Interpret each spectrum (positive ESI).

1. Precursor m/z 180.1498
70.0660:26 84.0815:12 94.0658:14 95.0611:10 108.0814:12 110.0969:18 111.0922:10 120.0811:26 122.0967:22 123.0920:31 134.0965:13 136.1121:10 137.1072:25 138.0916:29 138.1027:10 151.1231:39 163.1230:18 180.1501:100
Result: The ion is C10H18N3+. Estimated probability 0.99. Observed at 1190 s. Collision energy 40.
Assigned peaks: 180.1501: C10H18N3+ (precursor) | 163.1230: C10H15N2+ (NH3 lost) | 151.1231: C9H15N2+ (CH3N lost) | 138.1027: C7H12N3+ (C3H6 lost) | 137.1072: C8H13N2+ (C2H5N lost) | 136.1121: C9H14N+ (CH4N2 lost) | 123.0920: C7H11N2+ (C3H7N lost) | 120.0811: C8H10N+ (C2H8N2 lost) | 111.0922: C6H11N2+ (C4H7N lost) | 110.0969: C7H12N+ (C3H6N2 lost) | 108.0814: C7H10N+ (C3H8N2 lost) | 95.0611: C5H7N2+ (C5H11N lost) | 94.0658: C6H8N+ (C4H10N2 lost) | 84.0815: C5H10N+ (C5H8N2 lost) | 70.0660: C4H8N+

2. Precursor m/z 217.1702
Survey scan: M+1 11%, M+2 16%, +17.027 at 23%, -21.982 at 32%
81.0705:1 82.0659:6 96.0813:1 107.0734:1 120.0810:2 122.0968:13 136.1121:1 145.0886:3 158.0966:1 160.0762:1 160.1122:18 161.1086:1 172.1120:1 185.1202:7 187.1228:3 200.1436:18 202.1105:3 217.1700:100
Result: Likely formula C14H20N2 ([M+H]+, ion C14H21N2+). Estimated probability 0.86. Observed at 1188 s. Collision energy 40.
Assigned peaks: 217.1700: C14H21N2+ (precursor) | 200.1436: C14H18N+ (NH3 lost) | 185.1202: C13H15N+• | 172.1120: C12H14N+ (C2H7N lost) | 161.1086: C10H13N2+ (C4H8 lost) | 160.1122: C11H14N+ (C3H7N lost) | 158.0966: C11H12N+ (C3H9N lost) | 145.0886: C10H11N+• | 136.1121: C9H14N+ (C5H7N lost) | 120.0810: C8H10N+ (C6H11N lost) | 96.0813: C6H10N+ | 82.0659: C5H8N+ | 81.0705: C6H9+

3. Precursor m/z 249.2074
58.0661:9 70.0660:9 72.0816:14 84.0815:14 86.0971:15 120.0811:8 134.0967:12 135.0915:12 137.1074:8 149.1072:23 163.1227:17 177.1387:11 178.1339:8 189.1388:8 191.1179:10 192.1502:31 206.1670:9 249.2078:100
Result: The ion is C14H25N4+. Another ion of the same compound would help confirm this. Estimated probability 0.90. Observed at 1187 s. Collision energy 40.
Assigned peaks: 249.2078: C14H25N4+ (precursor) | 206.1670: C12H20N3+ (C2H5N lost) | 192.1502: C11H18N3+ (C3H7N lost) | 189.1388: C12H17N2+ (C2H8N2 lost) | 178.1339: C10H16N3+ (C4H9N lost) | 177.1387: C11H17N2+ (C3H8N2 lost) | 149.1072: C9H13N2+ | 137.1074: C8H13N2+ | 120.0811: C8H10N+ | 86.0971: C5H12N+ | 84.0815: C5H10N+ | 72.0816: C4H10N+ | 70.0660: C4H8N+ | 58.0661: C3H8N+

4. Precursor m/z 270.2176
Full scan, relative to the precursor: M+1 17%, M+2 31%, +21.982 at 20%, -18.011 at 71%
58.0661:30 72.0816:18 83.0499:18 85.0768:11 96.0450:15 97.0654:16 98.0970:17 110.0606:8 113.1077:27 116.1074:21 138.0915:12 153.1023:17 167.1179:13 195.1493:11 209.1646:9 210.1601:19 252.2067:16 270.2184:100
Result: Level 4: C14H27N3O2 | [M+H]+. Observed at 1187 s. Collision energy 40.
Assigned peaks: 270.2184: C14H28N3O2+ (precursor) | 210.1601: C11H20N3O+ (C3H8O lost) | 195.1493: C11H19N2O+ (C3H9NO lost) | 167.1179: C9H15N2O+ | 153.1023: C8H13N2O+ | 138.0915: C8H12NO+ | 116.1074: C6H14NO+ | 113.1077: C6H13N2+ | 110.0606: C6H8NO+ | 98.0970: C6H12N+ | 97.0654: C6H9O+ | 96.0450: C5H6NO+ | 85.0768: C4H9N2+ | 83.0499: C5H7O+ | 72.0816: C4H10N+ | 58.0661: C3H8N+

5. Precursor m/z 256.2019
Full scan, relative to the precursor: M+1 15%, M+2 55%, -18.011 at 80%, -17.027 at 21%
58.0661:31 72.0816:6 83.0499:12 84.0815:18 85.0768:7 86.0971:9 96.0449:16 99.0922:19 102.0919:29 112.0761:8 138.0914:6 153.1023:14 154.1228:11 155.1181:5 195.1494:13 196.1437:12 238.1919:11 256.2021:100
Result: C13H26N3O2+ fits the precursor and fragments; [M+H]+ of C13H25N3O2. Structure not assigned. Observed at 1188 s. Collision energy 40.
Assigned peaks: 256.2021: C13H26N3O2+ (precursor) | 238.1919: C13H24N3O+ (H2O lost) | 195.1494: C11H19N2O+ (C2H7NO lost) | 155.1181: C8H15N2O+ | 154.1228: C9H16NO+ | 153.1023: C8H13N2O+ | 138.0914: C8H12NO+ | 112.0761: C6H10NO+ | 102.0919: C5H12NO+ | 99.0922: C5H11N2+ | 96.0449: C5H6NO+ | 86.0971: C5H12N+ | 85.0768: C4H9N2+ | 84.0815: C5H10N+ | 83.0499: C5H7O+ | 72.0816: C4H10N+ | 58.0661: C3H8N+

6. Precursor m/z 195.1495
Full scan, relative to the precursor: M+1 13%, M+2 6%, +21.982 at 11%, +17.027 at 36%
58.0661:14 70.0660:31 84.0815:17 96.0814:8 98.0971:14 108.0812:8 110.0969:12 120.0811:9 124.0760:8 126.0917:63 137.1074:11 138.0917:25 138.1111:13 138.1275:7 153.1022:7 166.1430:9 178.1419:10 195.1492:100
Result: The ion is C11H19N2O+. Estimated probability 0.99. Observed at 1190 s. Collision energy 40.
Assigned peaks: 195.1492: C11H19N2O+ (precursor) | 153.1022: C8H13N2O+ (C3H6 lost) | 138.1275: C9H16N+ (C2H3NO lost) | 138.0917: C8H12NO+ (C3H7N lost) | 137.1074: C8H13N2+ (C3H6O lost) | 126.0917: C7H12NO+ (C4H7N lost) | 124.0760: C7H10NO+ (C4H9N lost) | 120.0811: C8H10N+ (C3H9NO lost) | 110.0969: C7H12N+ (C4H7NO lost) | 108.0812: C7H10N+ (C4H9NO lost) | 98.0971: C6H12N+ (C5H7NO lost) | 96.0814: C6H10N+ (C5H9NO lost) | 84.0815: C5H10N+ | 70.0660: C4H8N+ | 58.0661: C3H8N+

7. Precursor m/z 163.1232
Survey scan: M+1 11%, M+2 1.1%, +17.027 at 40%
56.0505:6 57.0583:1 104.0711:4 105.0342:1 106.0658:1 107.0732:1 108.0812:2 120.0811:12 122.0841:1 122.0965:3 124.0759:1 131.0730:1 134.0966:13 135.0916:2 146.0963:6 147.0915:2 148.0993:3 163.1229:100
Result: The ion is C10H15N2+. Estimated probability 1.00. Observed at 1190 s. Collision energy 40.
Assigned peaks: 163.1229: C10H15N2+ (precursor) | 148.0993: C9H12N2+• | 147.0915: C9H11N2+ (CH4 lost) | 146.0963: C10H12N+ (NH3 lost) | 120.0811: C8H10N+ (C2H5N lost) | 108.0812: C7H10N+ (C3H5N lost) | 106.0658: C7H8N+ (C3H7N lost) | 56.0505: C3H6N+

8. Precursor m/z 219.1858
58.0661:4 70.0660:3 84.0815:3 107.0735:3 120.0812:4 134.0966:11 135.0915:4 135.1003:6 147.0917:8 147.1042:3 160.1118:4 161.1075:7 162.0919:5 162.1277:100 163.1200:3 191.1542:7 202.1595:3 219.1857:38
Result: Likely formula C14H22N2 ([M+H]+, ion C14H23N2+). Estimated probability 0.94. Observed at 1189 s. Collision energy 40.
Assigned peaks: 219.1857: C14H23N2+ (precursor) | 162.1277: C11H16N+ (C3H7N lost) | 161.1075: C10H13N2+ (C4H10 lost) | 147.0917: C9H11N2+ (C5H12 lost) | 58.0661: C3H8N+

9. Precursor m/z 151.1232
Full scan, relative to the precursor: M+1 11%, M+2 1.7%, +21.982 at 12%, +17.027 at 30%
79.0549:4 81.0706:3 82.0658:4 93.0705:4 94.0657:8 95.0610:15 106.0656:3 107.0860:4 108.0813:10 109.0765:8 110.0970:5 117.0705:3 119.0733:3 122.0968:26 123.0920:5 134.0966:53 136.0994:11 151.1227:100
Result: The ion is C9H15N2+. Estimated probability 0.99. Observed at 1187 s. Collision energy 40.
Assigned peaks: 151.1227: C9H15N2+ (precursor) | 123.0920: C7H11N2+ (C2H4 lost) | 110.0970: C7H12N+ (C2H3N lost) | 109.0765: C6H9N2+ (C3H6 lost) | 108.0813: C7H10N+ (C2H5N lost) | 107.0860: C8H11+ (CH4N2 lost) | 106.0656: C7H8N+ (C2H7N lost) | 95.0610: C5H7N2+ (C4H8 lost) | 94.0657: C6H8N+ (C3H7N lost) | 93.0705: C7H9+ (C2H6N2 lost) | 82.0658: C5H8N+ (C4H7N lost) | 81.0706: C6H9+ (C3H6N2 lost) | 79.0549: C6H7+ (C3H8N2 lost)

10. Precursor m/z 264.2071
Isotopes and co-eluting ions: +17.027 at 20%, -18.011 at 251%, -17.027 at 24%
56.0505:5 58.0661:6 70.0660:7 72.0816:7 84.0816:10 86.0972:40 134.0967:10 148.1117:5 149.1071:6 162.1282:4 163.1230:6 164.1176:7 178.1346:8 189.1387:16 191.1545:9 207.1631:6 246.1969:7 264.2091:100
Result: Formula only (level 4): C15H25N3O, [M+H]+. Observed at 1189 s. Collision energy 40.
Assigned peaks: 264.2091: C15H26N3O+ (precursor) | 246.1969: C15H24N3+ (H2O lost) | 207.1631: C13H21NO+• | 191.1545: C12H19N2+ (C3H7NO lost) | 189.1387: C12H17N2+ (C3H9NO lost) | 178.1346: C10H16N3+ (C5H10O lost) | 163.1230: C10H15N2+ | 162.1282: C11H16N+ | 86.0972: C5H12N+ | 84.0816: C5H10N+ | 72.0816: C4H10N+ | 70.0660: C4H8N+ | 58.0661: C3H8N+ | 56.0505: C3H6N+

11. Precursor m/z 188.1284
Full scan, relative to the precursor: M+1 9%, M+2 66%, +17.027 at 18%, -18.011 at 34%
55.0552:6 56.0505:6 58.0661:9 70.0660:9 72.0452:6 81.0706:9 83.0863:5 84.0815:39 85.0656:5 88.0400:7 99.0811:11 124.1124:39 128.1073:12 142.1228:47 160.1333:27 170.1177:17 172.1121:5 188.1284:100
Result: The ion is C9H18NO3+. Estimated probability 0.99. Observed at 1187 s. Collision energy 40.
Assigned peaks: 188.1284: C9H18NO3+ (precursor) | 170.1177: C9H16NO2+ (H2O lost) | 160.1333: C8H18NO2+ (CO lost) | 142.1228: C8H16NO+ (CH2O2 lost) | 128.1073: C7H14NO+ (C2H4O2 lost) | 124.1124: C8H14N+ (CH2O2 + H2O lost) | 99.0811: C6H11O+ (C3H7NO2 lost) | 88.0400: C3H6NO2+ | 85.0656: C5H9O+ | 84.0815: C5H10N+ | 83.0863: C6H11+ | 81.0706: C6H9+ | 72.0452: C3H6NO+ | 70.0660: C4H8N+ | 58.0661: C3H8N+ | 56.0505: C3H6N+ | 55.0552: C4H7+

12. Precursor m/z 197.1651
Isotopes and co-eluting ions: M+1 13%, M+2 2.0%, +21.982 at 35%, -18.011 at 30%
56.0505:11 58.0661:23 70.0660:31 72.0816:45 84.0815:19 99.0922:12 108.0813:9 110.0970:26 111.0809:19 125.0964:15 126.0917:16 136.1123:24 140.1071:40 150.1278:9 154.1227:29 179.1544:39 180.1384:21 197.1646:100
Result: The ion is C11H21N2O+. Estimated probability 0.98. Observed at 1188 s. Collision energy 40.
Assigned peaks: 197.1646: C11H21N2O+ (precursor) | 180.1384: C11H18NO+ (NH3 lost) | 179.1544: C11H19N2+ (H2O lost) | 154.1227: C9H16NO+ (C2H5N lost) | 150.1278: C10H16N+ (CH5NO lost) | 140.1071: C8H14NO+ (C3H7N lost) | 136.1123: C9H14N+ (C2H7NO lost) | 126.0917: C7H12NO+ (C4H9N lost) | 125.0964: C8H13O+ (C3H8N2 lost) | 111.0809: C7H11O+ (C4H10N2 lost) | 110.0970: C7H12N+ (C4H9NO lost) | 108.0813: C7H10N+ (C4H11NO lost) | 99.0922: C5H11N2+ (C6H10O lost) | 84.0815: C5H10N+ | 72.0816: C4H10N+ | 70.0660: C4H8N+ | 58.0661: C3H8N+ | 56.0505: C3H6N+

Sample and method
Organism or sample type: Mus musculus
Acquired on: Thermo Q Exactive Plus Orbitrap
Time: 8 weeks post-surgery
Treatment: sham surgery (control)
Material: heart
Method: positive ion mode, reversed phase C18
Genotype: Fgf21 floxed control (wild type)
Sample metadata: surgery: Sham
Data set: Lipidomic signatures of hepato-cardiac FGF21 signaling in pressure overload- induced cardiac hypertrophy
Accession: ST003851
